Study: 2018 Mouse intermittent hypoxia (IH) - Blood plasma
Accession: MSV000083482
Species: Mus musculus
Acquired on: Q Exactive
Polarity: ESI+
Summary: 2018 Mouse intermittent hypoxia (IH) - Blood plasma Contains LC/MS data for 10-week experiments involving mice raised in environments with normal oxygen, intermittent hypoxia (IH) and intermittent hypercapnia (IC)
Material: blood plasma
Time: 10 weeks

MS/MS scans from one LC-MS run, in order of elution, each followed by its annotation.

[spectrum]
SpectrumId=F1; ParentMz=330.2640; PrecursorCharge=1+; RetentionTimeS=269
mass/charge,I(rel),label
99.044,999,C5H7O2+
277.217,252,C18H29O2+ (2 H2O + NH3 lost)
330.264,209,precursor
81.070,184,C6H9+
314.085,183,
295.227,182,C18H31O3+ (H2O + NH3 lost)
95.086,156,C7H11+
107.086,99,C8H11+
71.049,82,C4H7O+
127.076,74,C7H11O2+
266.874,68,
145.102,64,C11H13+ (C7H23NO4 lost)
135.117,64,C10H15+ (C8H21NO4 lost)
109.101,64,C8H13+
121.066,55,C8H9O+
271.190,54,C15H27O4+ (C3H9N lost)
121.102,54,C9H13+
90.977,53,
Annotation: Ion formula C18H36NO4+; adduct and structure open.

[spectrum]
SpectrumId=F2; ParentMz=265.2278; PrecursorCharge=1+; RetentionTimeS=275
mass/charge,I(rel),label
265.228,999,precursor
69.045,112,C3H5N2+ (C13H24O lost)
95.086,52,C7H11+ (C9H18N2O lost)
57.070,36,C4H9+
81.070,26,C6H9+ (C10H20N2O lost)
85.101,24,C6H13+ (C10H16N2O lost)
71.086,23,C5H11+ (C11H18N2O lost)
109.102,19,C8H13+ (C8H16N2O lost)
69.070,19,C5H9+ (C11H20N2O lost)
197.191,18,C13H25O+ (C3H4N2 lost)
249.185,16,
67.055,15,C5H7+ (C11H22N2O lost)
83.086,14,C6H11+ (C10H18N2O lost)
97.101,9,C7H13+ (C9H16N2O lost)
122.072,8,
123.117,7,C9H15+ (C7H14N2O lost)
Annotation: Ion C16H29N2O+, likely [M+H]+ of C16H28N2O; structure open.
Chance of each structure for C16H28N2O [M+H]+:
CCCCCCCCCCC(=O)CCn1ccnc1 (in silico) (9%)
1-imidazol-1-yltridecan-1-one, CCCCCCCCCCCCC(=O)n1ccnc1 (9%)
other (82%)

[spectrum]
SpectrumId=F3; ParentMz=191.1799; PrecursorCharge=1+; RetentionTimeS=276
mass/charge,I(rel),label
135.117,999,C10H15+ (C4H8 lost)
121.102,276,C9H13+ (C5H10 lost)
191.180,265,precursor
107.086,235,C8H11+ (C6H12 lost)
128.020,164,
83.086,156,C6H11+ (C8H12 lost)
93.070,117,C7H9+ (C7H14 lost)
149.133,105,C11H17+ (C3H6 lost)
119.086,103,C9H11+ (C5H12 lost)
136.121,102,
69.070,93,C5H9+ (C9H14 lost)
135.081,72,
109.102,59,C8H13+ (C6H10 lost)
57.070,55,C4H9+ (C10H14 lost)
95.086,54,C7H11+ (C7H12 lost)
133.065,50,
55.055,50,C4H7+ (C10H16 lost)
105.070,47,C8H9+ (C6H14 lost)
Annotation: Ion formula C14H23+; adduct and structure open.

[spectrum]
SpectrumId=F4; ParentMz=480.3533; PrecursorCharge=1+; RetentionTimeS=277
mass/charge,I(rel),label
129.055,999,C6H9O3+
263.237,551,C18H31O+
69.034,518,C4H5O+
95.086,468,C7H11+
81.070,441,C6H9+
299.259,413,C18H35O3+ (C6H15NO5 lost)
109.102,410,C8H13+
427.306,373,C24H43O6+ (2 H2O + NH3 lost)
69.070,356,C5H9+
83.086,349,C6H11+
97.101,329,C7H13+
83.049,328,C5H7O+
245.227,312,C18H29+
111.044,301,C6H7O2+
57.070,278,C4H9+
71.086,258,C5H11+
81.034,233,C5H5O+
111.117,227,C8H15+
Annotation: Ion C24H50NO8+, likely [M+NH4]+ of C24H46O8; structure open. Class: Fatty Acyls.

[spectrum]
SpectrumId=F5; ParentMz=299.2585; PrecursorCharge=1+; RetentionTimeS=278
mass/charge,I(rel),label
83.086,999,C6H11+
69.070,956,C5H9+
97.101,914,C7H13+
95.086,649,C7H11+
81.070,618,C6H9+
109.102,549,C8H13+ (C10H22O3 lost)
57.070,521,C4H9+
121.102,479,C9H13+ (C9H22O3 lost)
145.102,453,C11H13+ (C7H22O3 lost)
133.102,402,C10H13+ (C8H22O3 lost)
111.117,367,C8H15+ (C10H20O3 lost)
123.117,354,C9H15+ (C9H20O3 lost)
119.086,350,C9H11+ (C9H24O3 lost)
135.117,349,C10H15+ (C8H20O3 lost)
55.055,347,C4H7+
58.066,326,
149.133,319,C11H17+ (C7H18O3 lost)
263.238,301,C18H31O+ (2 H2O lost)
Annotation: Ion formula C18H35O3+; adduct and structure open. Possibly an in-source product of F4.

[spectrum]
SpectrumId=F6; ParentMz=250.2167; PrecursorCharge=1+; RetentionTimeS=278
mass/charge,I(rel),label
250.217,999,precursor
208.207,986,C14H26N+ (C2H2O lost)
135.117,424,C10H15+ (C6H13NO lost)
191.180,206,C14H23+ (C2H5NO lost)
209.191,198,C14H25O+ (C2H3N lost)
95.086,179,C7H11+ (C9H17NO lost)
138.092,155,C8H12NO+ (C8H16 lost)
107.086,155,C8H11+ (C8H17NO lost)
109.101,139,C8H13+ (C8H15NO lost)
80.948,131,
57.070,118,C4H9+ (C12H19NO lost)
121.102,118,C9H13+ (C7H15NO lost)
152.144,95,C10H18N+ (C6H10O lost)
209.211,94,
83.086,91,C6H11+ (C10H17NO lost)
163.028,87,
153.128,56,C10H17O+ (C6H11N lost)
81.070,54,C6H9+ (C10H19NO lost)
Annotation: Ion formula C16H28NO+; adduct and structure open.

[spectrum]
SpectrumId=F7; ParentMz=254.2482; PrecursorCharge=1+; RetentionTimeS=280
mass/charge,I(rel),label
254.248,999,precursor
83.086,424,C6H11+ (C10H21NO lost)
212.238,363,C14H30N+ (C2H2O lost)
69.070,361,C5H9+ (C11H23NO lost)
237.185,298,
60.045,271,C2H6NO+ (C14H26 lost)
97.101,229,C7H13+ (C9H19NO lost)
95.086,221,C7H11+ (C9H21NO lost)
57.070,201,C4H9+ (C12H23NO lost)
81.070,165,C6H9+ (C10H23NO lost)
55.055,159,C4H7+ (C12H25NO lost)
121.102,145,C9H13+ (C7H19NO lost)
111.117,137,C8H15+ (C8H17NO lost)
109.101,132,C8H13+ (C8H19NO lost)
71.086,112,C5H11+ (C11H21NO lost)
107.086,96,C8H11+ (C8H21NO lost)
219.175,95,
67.055,93,C5H7+ (C11H25NO lost)
Annotation: Ion formula C16H32NO+; adduct and structure open.
Chance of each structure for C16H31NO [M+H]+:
N-[(E)-tetradec-2-enyl]acetamide, CCCCCCCCCCCC=CCNC(C)=O (22%)
other (78%)

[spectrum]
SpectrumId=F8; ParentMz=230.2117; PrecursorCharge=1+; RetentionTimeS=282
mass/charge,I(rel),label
213.185,999,C13H25O2+ (NH3 lost)
95.086,196,C7H11+ (C6H17NO2 lost)
214.189,145,
81.070,118,C6H9+ (C7H19NO2 lost)
121.101,91,C9H13+ (C4H15NO2 lost)
177.164,72,C13H21+ (2 H2O + NH3 lost)
165.963,72,
109.101,65,C8H13+ (C5H15NO2 lost)
83.086,65,C6H11+ (C7H17NO2 lost)
135.117,54,C10H15+ (C3H13NO2 lost)
107.086,52,C8H11+ (C5H17NO2 lost)
71.050,48,C4H7O+ (C9H21NO lost)
93.070,46,C7H9+ (C6H19NO2 lost)
69.070,43,C5H9+ (C8H19NO2 lost)
Annotation: Ion C13H28NO2+, likely [M+NH4]+ of C13H24O2; structure open. Class: Organooxygen compounds.
Chance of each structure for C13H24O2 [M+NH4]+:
11-methyldodecane-2,10-dione, CC(=O)CCCCCCCC(=O)C(C)C (8%)
tridecane-2,12-dione, CC(=O)CCCCCCCCCC(C)=O (5%)
other (87%)
